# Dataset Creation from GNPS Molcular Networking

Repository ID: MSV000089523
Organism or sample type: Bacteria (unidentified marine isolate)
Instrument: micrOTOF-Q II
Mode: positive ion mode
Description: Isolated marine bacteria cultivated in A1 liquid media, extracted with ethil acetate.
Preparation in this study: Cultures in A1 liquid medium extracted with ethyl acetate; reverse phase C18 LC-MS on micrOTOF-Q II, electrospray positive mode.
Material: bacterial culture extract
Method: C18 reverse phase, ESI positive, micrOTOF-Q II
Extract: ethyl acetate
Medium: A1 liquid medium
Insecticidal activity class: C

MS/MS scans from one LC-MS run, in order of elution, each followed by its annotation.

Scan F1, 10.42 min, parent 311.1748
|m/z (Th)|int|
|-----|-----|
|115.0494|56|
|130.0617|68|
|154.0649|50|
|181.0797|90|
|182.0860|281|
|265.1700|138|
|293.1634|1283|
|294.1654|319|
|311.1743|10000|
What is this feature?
Ion C19H23N2O2+, likely [M+H]+ of C19H22N2O2; structure open.
Peak formulas, by exact mass: 115.0494 = C4H7N2O2+ (loss of C15H16) | 265.1700 = C18H21N2+ (loss of CH2O2) | 293.1634 = C19H21N2O+ (loss of H2O) | 311.1743 = C19H23N2O2+ precursor
Structure candidates for C19H22N2O2 [M+H]+, most likely first: O=C(O)CCCCCCCc1nccc2c1[nH]c1ccccc12 (in silico) (0.17) | 9-cyclopenta[f]indazol-3-ylnonanoic acid, O=C(O)CCCCCCCCC1=NN=c2cc3c(cc21)=CC=C3 (0.12) | none of these (0.71)

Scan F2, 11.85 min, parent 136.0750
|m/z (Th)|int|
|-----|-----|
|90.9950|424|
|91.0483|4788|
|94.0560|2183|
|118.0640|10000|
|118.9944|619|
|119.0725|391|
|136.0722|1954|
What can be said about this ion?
Composition C8H10NO+; not identified further.
Peak formulas, by exact mass: 118.0640 = C8H8N+ (loss of H2O)

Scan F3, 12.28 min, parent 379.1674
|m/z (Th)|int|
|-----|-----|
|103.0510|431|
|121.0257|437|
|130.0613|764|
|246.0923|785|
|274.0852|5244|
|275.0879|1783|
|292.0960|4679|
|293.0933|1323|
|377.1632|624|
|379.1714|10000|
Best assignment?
Composition C19H27N2O4S+; not identified further. Another ion of the same compound would help confirm this.
Peak formulas, by exact mass: 103.0510 = C3H7N2O2+ | 121.0257 = C2H5N2O4+ | 274.0852 = C15H16NO2S+ (loss of C4H11NO2) | 292.0960 = C15H18NO3S+ (loss of C4H9NO) | 293.0933 = C14H17N2O3S+ (loss of C5H10O)

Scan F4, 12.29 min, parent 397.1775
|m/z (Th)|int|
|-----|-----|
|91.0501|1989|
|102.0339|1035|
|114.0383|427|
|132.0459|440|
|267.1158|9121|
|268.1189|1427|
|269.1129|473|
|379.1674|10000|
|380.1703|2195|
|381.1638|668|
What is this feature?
Ion C19H29N2O5S+, likely [M+H]+ of C19H28N2O5S; structure open.
Peak formulas, by exact mass: 91.0501 = C2H7N2O2+ | 102.0339 = C7H4N+ | 114.0383 = C5H8NS+ | 132.0459 = C5H10NOS+ | 379.1674 = C19H27N2O4S+ (loss of H2O)
Structure candidates for C19H28N2O5S [M+H]+, most likely first: CC(C)(CO)C(O)C(=O)NCCC(=O)NCCSC(=O)Cc1ccccc1 (in silico) (0.22) | none of these (0.78)

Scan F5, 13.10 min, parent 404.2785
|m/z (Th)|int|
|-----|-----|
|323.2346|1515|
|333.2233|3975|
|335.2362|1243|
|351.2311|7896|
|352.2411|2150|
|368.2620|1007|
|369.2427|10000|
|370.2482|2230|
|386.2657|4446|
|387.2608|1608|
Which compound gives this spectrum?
Composition C24H38NO4+; not identified further. Likely class: Steroids and steroid derivatives.
Peak formulas, by exact mass: 323.2346 = C23H31O+ (loss of CH7NO3) | 333.2233 = C24H29O+ (loss of H9NO3) | 351.2311 = C24H31O2+ (loss of 2 H2O + NH3) | 369.2427 = C24H33O3+ (loss of H2O + NH3) | 386.2657 = C24H36NO3+ (loss of H2O)
Structure candidates for C24H37NO4 [M+H]+, most likely first: CC(CCC(N)=O)C1CCC2C3C(=O)CC4CC(O)CCC4(C)C3CC(=O)C12C (in silico) (0.17) | CC(CCC(=O)O)C1CCC2C3CCC4CC(=O)CCC4(C)C3CC(=O)NC12C (0.09) | none of these (0.74)

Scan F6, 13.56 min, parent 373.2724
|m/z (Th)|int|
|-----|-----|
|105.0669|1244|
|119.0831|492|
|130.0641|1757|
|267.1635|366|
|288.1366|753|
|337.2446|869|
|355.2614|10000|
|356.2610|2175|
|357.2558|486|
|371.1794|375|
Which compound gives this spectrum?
Composition C24H37O3+; not identified further. Likely class: Steroids and steroid derivatives.
Peak formulas, by exact mass: 119.0831 = C9H11+ | 355.2614 = C24H35O2+ (loss of H2O)

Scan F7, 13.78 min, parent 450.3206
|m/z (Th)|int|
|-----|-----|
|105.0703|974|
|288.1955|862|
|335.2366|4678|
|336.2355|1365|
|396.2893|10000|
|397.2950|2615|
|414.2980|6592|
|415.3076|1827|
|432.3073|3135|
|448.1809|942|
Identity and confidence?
Ion C26H44NO5+, likely [M+H]+ of C26H43NO5; structure open. Likely class: Steroids and steroid derivatives.
Peak formulas, by exact mass: 105.0703 = C8H9+ | 288.1955 = C18H26NO2+ (loss of C8H18O3) | 335.2366 = C24H31O+ (loss of C2H13NO4) | 396.2893 = C26H38NO2+ (loss of 3 H2O) | 414.2980 = C26H40NO3+ (loss of 2 H2O) | 432.3073 = C26H42NO4+ (loss of H2O)
Structure candidates for C26H43NO5 [M+H]+, most likely first: CC(CCC(=O)OCCN)C1CCC2C3C(=O)CC4CC(O)CCC4(C)C3CC(O)C12C (in silico) (0.17) | none of these (0.83)

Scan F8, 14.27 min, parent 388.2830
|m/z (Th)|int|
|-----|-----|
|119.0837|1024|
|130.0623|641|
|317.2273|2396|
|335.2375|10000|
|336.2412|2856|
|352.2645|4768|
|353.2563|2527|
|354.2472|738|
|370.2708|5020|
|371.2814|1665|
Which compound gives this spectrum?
Ion formula probably C24H38NO3+.
Peak formulas, by exact mass: 119.0837 = C9H11+ | 317.2273 = C24H29+ (loss of H9NO3) | 335.2375 = C24H31O+ (loss of 2 H2O + NH3) | 352.2645 = C24H34NO+ (loss of 2 H2O) | 370.2708 = C24H36NO2+ (loss of H2O)

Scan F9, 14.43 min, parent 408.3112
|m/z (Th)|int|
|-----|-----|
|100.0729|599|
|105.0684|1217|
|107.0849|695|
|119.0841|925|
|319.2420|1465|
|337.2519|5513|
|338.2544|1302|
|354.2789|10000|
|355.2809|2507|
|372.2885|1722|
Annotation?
Composition C24H42NO4+; not identified further. Likely class: Steroids and steroid derivatives.
Peak formulas, by exact mass: 105.0684 = C8H9+ | 107.0849 = C8H11+ | 119.0841 = C9H11+ | 319.2420 = C24H31+ (loss of H11NO4) | 337.2519 = C24H33O+ (loss of H9NO3) | 354.2789 = C24H36NO+ (loss of 3 H2O) | 372.2885 = C24H38NO2+ (loss of 2 H2O)

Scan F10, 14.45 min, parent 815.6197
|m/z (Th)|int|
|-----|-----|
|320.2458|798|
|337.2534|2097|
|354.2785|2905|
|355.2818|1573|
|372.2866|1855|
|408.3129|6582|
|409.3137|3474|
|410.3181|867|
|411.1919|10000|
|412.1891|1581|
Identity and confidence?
Composition C48H83N2O8+; not identified further.
Peak formulas, by exact mass: 354.2785 = C24H36NO+ | 355.2818 = C21H39O4+ | 372.2866 = C24H38NO2+ | 409.3137 = C21H45O7+ | 412.1891 = C27H26NO3+

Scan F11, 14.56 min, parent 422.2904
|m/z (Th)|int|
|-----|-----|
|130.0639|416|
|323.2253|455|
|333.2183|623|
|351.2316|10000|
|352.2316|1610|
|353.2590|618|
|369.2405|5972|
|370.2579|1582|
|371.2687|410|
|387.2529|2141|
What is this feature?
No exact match. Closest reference: a known compound, CC(CCC(=O)O)C1CCC2C3C(=O)C(=O)C4CC(O)CCC4(C)C3CCC12C ([M+H]+ 405.2636), shifted by +17.0265 (+H3N). 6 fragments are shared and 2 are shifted. Ion formula C24H40NO5+. The link is tentative.
Peak formulas, by exact mass: 333.2183 = C24H29O+ (loss of H11NO4) | 351.2316 = C24H31O2+ (loss of H9NO3) | 369.2405 = C24H33O3+ (loss of 2 H2O + NH3) | 387.2529 = C24H35O4+ (loss of H2O + NH3)

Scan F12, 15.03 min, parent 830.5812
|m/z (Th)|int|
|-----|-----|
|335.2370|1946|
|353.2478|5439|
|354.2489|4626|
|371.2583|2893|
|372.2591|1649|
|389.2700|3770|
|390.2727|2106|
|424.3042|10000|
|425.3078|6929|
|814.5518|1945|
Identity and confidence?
Composition C48H80NO10+; not identified further. Another ion of the same compound would help confirm this.
Peak formulas, by exact mass: 335.2370 = C24H31O+ | 354.2489 = C16H36NO7+ | 371.2583 = C24H35O3+ | 424.3042 = C24H42NO5+

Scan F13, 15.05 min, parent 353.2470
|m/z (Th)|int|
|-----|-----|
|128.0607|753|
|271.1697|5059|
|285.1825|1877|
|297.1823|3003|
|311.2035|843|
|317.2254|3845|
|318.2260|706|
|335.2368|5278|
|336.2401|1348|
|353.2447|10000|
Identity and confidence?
Composition C24H33O2+; not identified further. Possibly formed in the source.
Peak formulas, by exact mass: 271.1697 = C18H23O2+ (loss of C6H10) | 285.1825 = C19H25O2+ (loss of C5H8) | 297.1823 = C20H25O2+ (loss of C4H8) | 317.2254 = C24H29+ (loss of 2 H2O) | 335.2368 = C24H31O+ (loss of H2O) | 353.2447 = C24H33O2+ precursor

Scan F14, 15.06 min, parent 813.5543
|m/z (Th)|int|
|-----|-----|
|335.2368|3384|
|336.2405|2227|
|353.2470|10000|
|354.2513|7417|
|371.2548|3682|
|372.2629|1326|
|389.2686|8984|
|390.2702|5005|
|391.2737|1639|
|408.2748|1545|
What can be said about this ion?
Composition C48H77O10+; not identified further.
Peak formulas, by exact mass: 335.2368 = C24H31O+ | 353.2470 = C24H33O2+ | 371.2548 = C24H35O3+ | 389.2686 = C24H37O4+

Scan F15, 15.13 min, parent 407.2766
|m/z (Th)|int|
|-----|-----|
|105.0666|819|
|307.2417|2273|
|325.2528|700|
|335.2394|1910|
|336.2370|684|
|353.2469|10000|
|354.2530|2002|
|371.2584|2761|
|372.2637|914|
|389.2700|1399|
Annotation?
Ion C24H39O5+, likely [M+H]+ of C24H38O5; structure open. Likely class: Steroids and steroid derivatives.
Peak formulas, by exact mass: 307.2417 = C23H31+ (loss of CH8O5) | 325.2528 = C23H33O+ (loss of CH6O4) | 353.2469 = C24H33O2+ (loss of 3 H2O) | 371.2584 = C24H35O3+ (loss of 2 H2O) | 389.2700 = C24H37O4+ (loss of H2O)
Structure candidates for C24H38O5 [M+H]+, most likely first: 7-Ketodeoxycholic acid, CC(CCC(=O)O)C1CCC2C3C(=O)CC4CC(O)CCC4(C)C3CC(O)C12C (0.07) | 3-Dehydrocholic acid, CC(CCC(=O)O)C1CCC2C3C(O)CC4CC(=O)CCC4(C)C3CC(O)C12C (0.04) | 3beta,7alpha,12alpha-Trihydroxychol-5-en-24-oic Acid, CC(CCC(=O)O)C1CCC2C3C(O)C=C4CC(O)CCC4(C)C3CC(O)C12C (0.04) | none of these (0.85)

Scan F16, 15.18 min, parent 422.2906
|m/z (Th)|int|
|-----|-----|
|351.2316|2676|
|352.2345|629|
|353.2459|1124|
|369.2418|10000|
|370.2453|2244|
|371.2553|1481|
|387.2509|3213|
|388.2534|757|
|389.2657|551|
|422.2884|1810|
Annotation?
Ion C24H40NO5+, likely [M+NH4]+ of C24H36O5; structure open. Likely class: Steroids and steroid derivatives.
Peak formulas, by exact mass: 351.2316 = C24H31O2+ (loss of H9NO3) | 369.2418 = C24H33O3+ (loss of 2 H2O + NH3) | 387.2509 = C24H35O4+ (loss of H2O + NH3) | 422.2884 = C24H40NO5+ precursor
Structure candidates for C24H36O5 [M+NH4]+, most likely first: 3a-7,12-diketo-cholanic-acid, CC(CCC(=O)O)C1CCC2C3C(=O)CC4CC(O)CCC4(C)C3CC(=O)C12C (0.15) | 3alpha,12alpha-Dihydroxy-6-oxo-5beta-chol-7-en-24-oic Acid, CC(CCC(=O)O)C1CCC2C3=CC(=O)C4CC(O)CCC4(C)C3CC(O)C21C (0.06) | 6,7-diketolithocholic acid, CC(CCC(=O)O)C1CCC2C3C(=O)C(=O)C4CC(O)CCC4(C)C3CCC12C (0.05) | none of these (0.74)

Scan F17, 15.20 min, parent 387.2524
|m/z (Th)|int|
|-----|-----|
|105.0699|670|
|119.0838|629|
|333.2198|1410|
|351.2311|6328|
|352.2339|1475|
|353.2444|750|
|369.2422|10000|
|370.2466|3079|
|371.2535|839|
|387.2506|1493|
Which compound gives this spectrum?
Composition C24H35O4+; not identified further. Likely class: Steroids and steroid derivatives. Possibly formed in the source. Co-elutes with F16, which gives this ion as a fragment: possibly formed in the source.
Peak formulas, by exact mass: 105.0699 = C8H9+ | 119.0838 = C9H11+ | 333.2198 = C24H29O+ (loss of 3 H2O) | 351.2311 = C24H31O2+ (loss of 2 H2O) | 369.2422 = C24H33O3+ (loss of H2O) | 387.2506 = C24H35O4+ precursor

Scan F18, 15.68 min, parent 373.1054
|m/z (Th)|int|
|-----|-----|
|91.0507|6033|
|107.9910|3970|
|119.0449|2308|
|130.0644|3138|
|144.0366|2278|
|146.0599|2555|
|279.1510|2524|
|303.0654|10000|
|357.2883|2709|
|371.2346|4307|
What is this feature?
Not annotated.

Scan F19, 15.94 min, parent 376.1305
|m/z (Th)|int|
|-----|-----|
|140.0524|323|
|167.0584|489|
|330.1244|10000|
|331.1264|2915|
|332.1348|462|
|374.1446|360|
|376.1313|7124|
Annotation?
Ion C21H18N3O4+, likely [M+H]+ of C21H17N3O4; structure open.
Peak formulas, by exact mass: 167.0584 = C11H7N2+ | 330.1244 = C20H16N3O2+ (loss of CH2O2) | 332.1348 = C20H18N3O2+ (loss of CO2) | 376.1313 = C21H18N3O4+ precursor
Structure candidates for C21H17N3O4 [M+H]+, most likely first: O=C(NC(Cc1ccc(O)cc1)C(=O)O)c1cc2c(cn1)[nH]c1ccccc12 (0.17) | O=C(NC(Cc1ccc(O)cc1)C(=O)O)c1nccc2c1[nH]c1ccccc12 (in silico) (0.10) | none of these (0.73)

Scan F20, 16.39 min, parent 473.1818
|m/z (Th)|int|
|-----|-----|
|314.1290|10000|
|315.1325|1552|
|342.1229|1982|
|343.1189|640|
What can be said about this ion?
Ion C26H25N4O5+, likely [M+H]+ of C26H24N4O5; structure open. Likely class: Carboxylic acids and derivatives.
Peak formulas, by exact mass: 314.1290 = C20H16N3O+ (loss of C6H9NO4) | 342.1229 = C21H16N3O2+ (loss of C5H9NO3)

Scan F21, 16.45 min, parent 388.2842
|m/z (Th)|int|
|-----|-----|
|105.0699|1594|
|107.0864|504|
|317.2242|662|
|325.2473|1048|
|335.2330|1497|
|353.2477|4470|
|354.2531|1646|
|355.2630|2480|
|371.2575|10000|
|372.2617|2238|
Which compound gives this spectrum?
Ion formula probably C24H38NO3+.
Peak formulas, by exact mass: 105.0699 = C8H9+ | 107.0864 = C8H11+ | 317.2242 = C24H29+ (loss of H9NO3) | 325.2473 = C23H33O+ (loss of CH5NO2) | 335.2330 = C24H31O+ (loss of 2 H2O + NH3) | 353.2477 = C24H33O2+ (loss of H2O + NH3) | 371.2575 = C24H35O3+ (loss of NH3)

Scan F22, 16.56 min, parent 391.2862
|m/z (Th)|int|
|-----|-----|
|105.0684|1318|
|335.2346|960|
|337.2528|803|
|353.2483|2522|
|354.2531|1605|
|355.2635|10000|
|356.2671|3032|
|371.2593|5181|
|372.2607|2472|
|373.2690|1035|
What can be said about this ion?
Composition C24H39O4+; not identified further.
Peak formulas, by exact mass: 105.0684 = C8H9+ | 337.2528 = C24H33O+ (loss of 3 H2O) | 355.2635 = C24H35O2+ (loss of 2 H2O) | 373.2690 = C24H37O3+ (loss of H2O)

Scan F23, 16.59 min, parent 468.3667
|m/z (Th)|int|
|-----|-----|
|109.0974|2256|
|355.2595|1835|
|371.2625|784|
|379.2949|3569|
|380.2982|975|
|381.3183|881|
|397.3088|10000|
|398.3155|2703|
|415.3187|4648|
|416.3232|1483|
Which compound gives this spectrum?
Ion C27H50NO5+, likely [M+NH4]+ of C27H46O5; structure open. Likely class: Steroids and steroid derivatives.
Peak formulas, by exact mass: 355.2595 = C24H35O2+ (loss of C3H15NO3) | 379.2949 = C27H39O+ (loss of H11NO4) | 397.3088 = C27H41O2+ (loss of H9NO3) | 415.3187 = C27H43O3+ (loss of 2 H2O + NH3)

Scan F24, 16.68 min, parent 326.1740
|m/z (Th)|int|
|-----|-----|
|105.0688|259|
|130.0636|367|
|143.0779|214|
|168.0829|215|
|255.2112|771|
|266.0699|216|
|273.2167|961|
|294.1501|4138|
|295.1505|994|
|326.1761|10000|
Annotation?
No annotation.

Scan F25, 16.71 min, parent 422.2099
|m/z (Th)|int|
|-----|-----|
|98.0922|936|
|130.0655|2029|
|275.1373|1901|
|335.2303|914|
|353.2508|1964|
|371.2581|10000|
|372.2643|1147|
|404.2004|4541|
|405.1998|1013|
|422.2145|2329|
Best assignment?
Unassigned.

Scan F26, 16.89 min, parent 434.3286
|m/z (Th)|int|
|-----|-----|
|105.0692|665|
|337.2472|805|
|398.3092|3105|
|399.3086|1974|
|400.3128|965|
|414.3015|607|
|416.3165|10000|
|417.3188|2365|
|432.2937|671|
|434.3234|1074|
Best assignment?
Ion C26H44NO4+, likely [M+H]+ of C26H43NO4; structure open.
Peak formulas, by exact mass: 105.0692 = C8H9+ | 337.2472 = C24H33O+ (loss of C2H11NO3) | 416.3165 = C26H42NO3+ (loss of H2O) | 434.3234 = C26H44NO4+ precursor

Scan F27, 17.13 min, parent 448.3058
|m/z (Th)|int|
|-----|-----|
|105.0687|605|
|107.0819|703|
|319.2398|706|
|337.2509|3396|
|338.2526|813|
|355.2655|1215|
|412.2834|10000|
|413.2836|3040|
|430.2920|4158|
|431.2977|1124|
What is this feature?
Composition C26H42NO5+; not identified further. Likely class: Steroids and steroid derivatives.
Peak formulas, by exact mass: 105.0687 = C8H9+ | 319.2398 = C24H31+ (loss of C2H11NO5) | 337.2509 = C24H33O+ (loss of C2H9NO4) | 355.2655 = C24H35O2+ (loss of C2H7NO3) | 412.2834 = C26H38NO3+ (loss of 2 H2O) | 430.2920 = C26H40NO4+ (loss of H2O)

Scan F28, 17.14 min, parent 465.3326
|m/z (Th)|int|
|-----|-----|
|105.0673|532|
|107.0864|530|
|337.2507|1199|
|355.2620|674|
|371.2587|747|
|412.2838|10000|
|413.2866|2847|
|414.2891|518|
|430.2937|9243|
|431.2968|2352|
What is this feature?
Composition C26H45N2O5+; not identified further.
Peak formulas, by exact mass: 107.0864 = C8H11+ | 355.2620 = C24H35O2+ (loss of C2H10N2O3) | 371.2587 = C24H35O3+ (loss of C2H10N2O2) | 412.2838 = C26H38NO3+ (loss of 2 H2O + NH3) | 430.2937 = C26H40NO4+ (loss of H2O + NH3)

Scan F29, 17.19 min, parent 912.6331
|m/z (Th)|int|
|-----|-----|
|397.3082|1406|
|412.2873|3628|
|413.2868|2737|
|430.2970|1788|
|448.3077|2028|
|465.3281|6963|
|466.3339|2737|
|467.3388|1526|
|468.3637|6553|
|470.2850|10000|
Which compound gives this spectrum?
Ion C52H86N3O10+, likely [2M+NH4]+ of C26H41NO5; structure open. Likely class: Steroids and steroid derivatives. Another ion of the same compound would help confirm this.
Peak formulas, by exact mass: 448.3077 = C26H42NO5+

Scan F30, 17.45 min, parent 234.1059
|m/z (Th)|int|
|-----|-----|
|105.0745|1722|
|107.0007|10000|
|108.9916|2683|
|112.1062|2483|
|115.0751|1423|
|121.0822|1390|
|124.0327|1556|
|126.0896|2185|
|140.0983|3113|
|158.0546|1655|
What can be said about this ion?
Not annotated.

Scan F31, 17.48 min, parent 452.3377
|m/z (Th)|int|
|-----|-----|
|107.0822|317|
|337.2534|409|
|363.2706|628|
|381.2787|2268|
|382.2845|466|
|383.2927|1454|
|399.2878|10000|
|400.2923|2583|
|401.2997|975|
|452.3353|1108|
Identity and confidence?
Formula only (level 4): ion C26H46NO5+; adduct uncertain.
Peak formulas, by exact mass: 337.2534 = C24H33O+ (loss of C2H13NO4) | 363.2706 = C26H35O+ (loss of H11NO4) | 381.2787 = C26H37O2+ (loss of H9NO3) | 399.2878 = C26H39O3+ (loss of 2 H2O + NH3) | 452.3353 = C26H46NO5+ precursor

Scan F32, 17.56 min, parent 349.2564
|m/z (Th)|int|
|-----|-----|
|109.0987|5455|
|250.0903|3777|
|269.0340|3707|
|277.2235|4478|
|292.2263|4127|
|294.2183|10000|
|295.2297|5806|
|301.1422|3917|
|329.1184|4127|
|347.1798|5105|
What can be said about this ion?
No confident match or formula.

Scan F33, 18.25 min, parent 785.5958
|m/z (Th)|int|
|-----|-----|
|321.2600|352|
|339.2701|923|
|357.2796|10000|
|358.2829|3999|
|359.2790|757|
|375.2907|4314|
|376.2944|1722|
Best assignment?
Composition C48H81O8+; not identified further. Likely class: Steroids and steroid derivatives.
Peak formulas, by exact mass: 339.2701 = C24H35O+ | 357.2796 = C24H37O2+ | 359.2790 = C20H39O5+ | 375.2907 = C24H39O3+

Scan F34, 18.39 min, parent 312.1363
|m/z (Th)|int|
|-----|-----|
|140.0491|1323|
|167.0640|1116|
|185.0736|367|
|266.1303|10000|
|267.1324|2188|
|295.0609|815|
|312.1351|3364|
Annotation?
Ion C17H18N3O3+, likely [M+H]+ of C17H17N3O3; structure open.
Peak formulas, by exact mass: 140.0491 = C10H6N+ (loss of C7H12N2O3) | 266.1303 = C16H16N3O+ (loss of CH2O2) | 312.1351 = C17H18N3O3+ precursor
Structure candidates for C17H17N3O3 [M+H]+, most likely first: CC(C)C(NC(=O)c1cc2c(cn1)[nH]c1ccccc12)C(=O)O (0.46) | none of these (0.54)

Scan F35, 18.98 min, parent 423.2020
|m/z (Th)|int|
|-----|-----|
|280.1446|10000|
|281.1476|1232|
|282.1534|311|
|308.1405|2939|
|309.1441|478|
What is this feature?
Ion C23H27N4O4+, likely [M+H]+ of C23H26N4O4; structure open. Likely class: Carboxylic acids and derivatives.
Peak formulas, by exact mass: 280.1446 = C17H18N3O+ (loss of C6H9NO3) | 308.1405 = C18H18N3O2+ (loss of C5H9NO2)
Structure candidates for C23H26N4O4 [M+H]+, most likely first: CCC(C)C(NC(=O)c1cc2c(cn1)[nH]c1ccccc12)C(=O)N1CCCC1C(=O)O (0.18) | CC(C)CC(NC(=O)c1cc2c(cn1)[nH]c1ccccc12)C(=O)N1CCCC1C(=O)O (0.15) | none of these (0.67)

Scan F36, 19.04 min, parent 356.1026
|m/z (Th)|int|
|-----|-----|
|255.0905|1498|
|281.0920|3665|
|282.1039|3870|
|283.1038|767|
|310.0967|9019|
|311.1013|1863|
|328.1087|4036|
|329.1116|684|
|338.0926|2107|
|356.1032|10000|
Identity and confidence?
Ion C21H14N3O3+, likely [M+H]+ of C21H13N3O3; structure open.
Peak formulas, by exact mass: 255.0905 = C18H11N2+ (loss of C3H3NO3) | 282.1039 = C19H12N3+ (loss of C2H2O3) | 310.0967 = C20H12N3O+ (loss of CH2O2) | 328.1087 = C20H14N3O2+ (loss of CO) | 338.0926 = C21H12N3O2+ (loss of H2O) | 356.1032 = C21H14N3O3+ precursor
Structure candidates for C21H13N3O3 [M+H]+, most likely first: O=C(O)c1cc2c([nH]c3ccccc32)c(=O)c(-c2c[nH]c3ccccc23)n1 (0.33) | Pityriacitrin B, O=C(O)c1cc2c([nH]c3ccccc32)c(C(=O)c2c[nH]c3ccccc23)n1 (0.04) | none of these (0.63)

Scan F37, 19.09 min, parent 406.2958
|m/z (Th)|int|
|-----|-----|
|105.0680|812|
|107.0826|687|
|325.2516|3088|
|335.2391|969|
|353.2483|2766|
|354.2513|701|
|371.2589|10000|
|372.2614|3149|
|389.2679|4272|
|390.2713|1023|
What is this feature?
Composition C24H40NO4+; not identified further. Likely class: Steroids and steroid derivatives.
Peak formulas, by exact mass: 105.0680 = C8H9+ | 325.2516 = C23H33O+ (loss of CH7NO3) | 335.2391 = C24H31O+ (loss of H9NO3) | 353.2483 = C24H33O2+ (loss of 2 H2O + NH3) | 371.2589 = C24H35O3+ (loss of H2O + NH3) | 389.2679 = C24H37O4+ (loss of NH3)

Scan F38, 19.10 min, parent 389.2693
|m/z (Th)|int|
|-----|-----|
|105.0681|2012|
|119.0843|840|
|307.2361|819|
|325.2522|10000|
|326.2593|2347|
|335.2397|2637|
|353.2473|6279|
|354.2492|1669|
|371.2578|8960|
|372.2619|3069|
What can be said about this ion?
Composition C24H37O4+; not identified further. Likely class: Steroids and steroid derivatives. Co-elutes with F37, which gives this ion as a fragment: possibly formed in the source.
Peak formulas, by exact mass: 105.0681 = C8H9+ | 119.0843 = C9H11+ | 325.2522 = C23H33O+ (loss of CH2O2 + H2O) | 353.2473 = C24H33O2+ (loss of 2 H2O) | 371.2578 = C24H35O3+ (loss of H2O)
